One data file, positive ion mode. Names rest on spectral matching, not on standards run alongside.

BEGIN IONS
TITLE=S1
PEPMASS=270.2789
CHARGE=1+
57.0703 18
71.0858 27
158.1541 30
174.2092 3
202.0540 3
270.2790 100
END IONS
Likely formula C17H35NO ([M+H]+, ion C17H36NO+). tR 2.8 min.
Chance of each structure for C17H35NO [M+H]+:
- 15% N,N-bis(2-ethylhexyl)formamide, CCCCC(CC)CN(C=O)CC(CC)CCCC
- 6% N,N-dioctylformamide, CCCCCCCCN(C=O)CCCCCCCC
- 4% N-octylnonanamide, CCCCCCCCNC(=O)CCCCCCCC
- 75% other
Fragment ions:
- 270.2790 precursor
- 158.1541 C9H20NO+
- 71.0858 C5H11+
- 57.0703 C4H9+

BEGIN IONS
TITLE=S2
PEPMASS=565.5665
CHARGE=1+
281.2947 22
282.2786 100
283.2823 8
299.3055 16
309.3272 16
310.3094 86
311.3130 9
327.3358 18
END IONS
Likely formula C36H72N2O2 ([M+H]+, ion C36H73N2O2+). Likely class: Fatty Acyls. tR 3.9 min.
Chance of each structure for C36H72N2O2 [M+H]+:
- 51% N-[2-(hexadecanoylamino)ethyl]octadecanamide, CCCCCCCCCCCCCCCCCC(=O)NCCNC(=O)CCCCCCCCCCCCCCC
- 49% other
Fragment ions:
- 327.3358 C20H43N2O+
- 310.3094 C20H40NO+
- 309.3272 C20H41N2+
- 299.3055 C18H39N2O+
- 282.2786 C18H36NO+
- 281.2947 C18H37N2+

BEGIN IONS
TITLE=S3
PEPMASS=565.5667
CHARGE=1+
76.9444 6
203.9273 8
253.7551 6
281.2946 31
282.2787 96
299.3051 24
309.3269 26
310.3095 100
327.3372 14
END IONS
Likely formula C36H72N2O2 ([M+H]+, ion C36H73N2O2+). Likely class: Fatty Acyls. tR 3.4 min.
Chance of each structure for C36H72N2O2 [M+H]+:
- 51% N-[2-(hexadecanoylamino)ethyl]octadecanamide, CCCCCCCCCCCCCCCCCC(=O)NCCNC(=O)CCCCCCCCCCCCCCC
- 49% other
Fragment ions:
- 327.3372 C20H43N2O+
- 310.3095 C20H40NO+
- 309.3269 C20H41N2+
- 299.3051 C18H39N2O+
- 282.2787 C18H36NO+
- 281.2946 C18H37N2+

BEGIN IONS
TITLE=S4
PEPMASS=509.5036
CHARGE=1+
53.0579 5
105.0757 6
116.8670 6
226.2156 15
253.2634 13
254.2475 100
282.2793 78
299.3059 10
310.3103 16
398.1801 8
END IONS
Likely formula C32H64N2O2 ([M+H]+, ion C32H65N2O2+). Likely class: Fatty Acyls. tR 4.2 min.
Chance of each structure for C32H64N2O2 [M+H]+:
- 50% N-[2-(tetradecanoylamino)ethyl]hexadecanamide, CCCCCCCCCCCCCCCC(=O)NCCNC(=O)CCCCCCCCCCCCC
- 50% other
Fragment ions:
- 310.3103 C20H40NO+
- 299.3059 C18H39N2O+
- 282.2793 C18H36NO+
- 254.2475 C16H32NO+
- 253.2634 C16H33N2+

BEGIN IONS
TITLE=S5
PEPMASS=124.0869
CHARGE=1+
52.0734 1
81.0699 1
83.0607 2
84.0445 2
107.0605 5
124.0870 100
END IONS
Ion formula C6H10N3+; adduct and structure open. tR 5.0 min.
Fragment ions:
- 124.0870 precursor
- 107.0605 C6H7N2+
- 83.0607 C4H7N2+

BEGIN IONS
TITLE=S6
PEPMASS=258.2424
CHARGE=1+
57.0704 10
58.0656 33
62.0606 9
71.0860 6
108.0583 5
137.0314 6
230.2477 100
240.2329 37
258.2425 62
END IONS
Likely formula C15H31NO2 ([M+H]+, ion C15H32NO2+). tR 2.6 min.
Chance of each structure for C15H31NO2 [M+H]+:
- 20% CCCCCCCCCCCCN(C=O)CCO (in silico)
- 80% other
Fragment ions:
- 258.2425 precursor
- 240.2329 C15H30NO+
- 230.2477 C14H32NO+
- 71.0860 C5H11+
- 62.0606 C2H8NO+
- 58.0656 C3H8N+
- 57.0704 C4H9+

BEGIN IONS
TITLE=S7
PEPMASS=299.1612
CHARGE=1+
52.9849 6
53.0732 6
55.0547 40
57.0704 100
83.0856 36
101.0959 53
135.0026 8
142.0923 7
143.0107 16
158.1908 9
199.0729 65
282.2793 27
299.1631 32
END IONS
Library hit: Bis(2-butoxyethyl) hydrogen phosphate; C12H27O6P; [M+H]+; O(CCCC)CCOP(=O)(O)OCCOCCCC. tR 2.6 min.
Fragment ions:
- 299.1631 precursor
- 199.0729 C6H16O5P+ (piece *OP(=O)(O)OCCOCCCC)
- 143.0107 C2H8O5P+
- 101.0959 C6H13O+ (piece *CCOCCCC)
- 83.0856 C6H11+
- 57.0704 C4H9+ (piece *CCCC)
- 55.0547 C4H7+

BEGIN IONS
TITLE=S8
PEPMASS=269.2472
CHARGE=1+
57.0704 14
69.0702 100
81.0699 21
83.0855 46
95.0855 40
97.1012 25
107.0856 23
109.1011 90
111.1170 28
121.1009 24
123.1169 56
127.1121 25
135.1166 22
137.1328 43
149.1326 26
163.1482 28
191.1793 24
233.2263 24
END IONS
Likely formula C17H32O2 ([M+H]+, ion C17H33O2+). tR 2.6 min.
Chance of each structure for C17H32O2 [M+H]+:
- 16% CC(O)CC1C(C)(O)CCC2C(C)(C)CCCC21C
- 84% other
Fragment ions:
- 233.2263 C17H29+
- 191.1793 C14H23+
- 137.1328 C10H17+
- 135.1166 C10H15+
- 127.1121 C8H15O+
- 123.1169 C9H15+
- 121.1009 C9H13+
- 111.1170 C8H15+
- 109.1011 C8H13+
- 107.0856 C8H11+
- 97.1012 C7H13+
- 95.0855 C7H11+
- 83.0855 C6H11+
- 81.0699 C6H9+
- 69.0702 C5H9+
- 57.0704 C4H9+

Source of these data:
Acquired on: Q Exactive
Sample: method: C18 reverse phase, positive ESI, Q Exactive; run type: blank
Dataset: ONR Primary Bile acids
Accession: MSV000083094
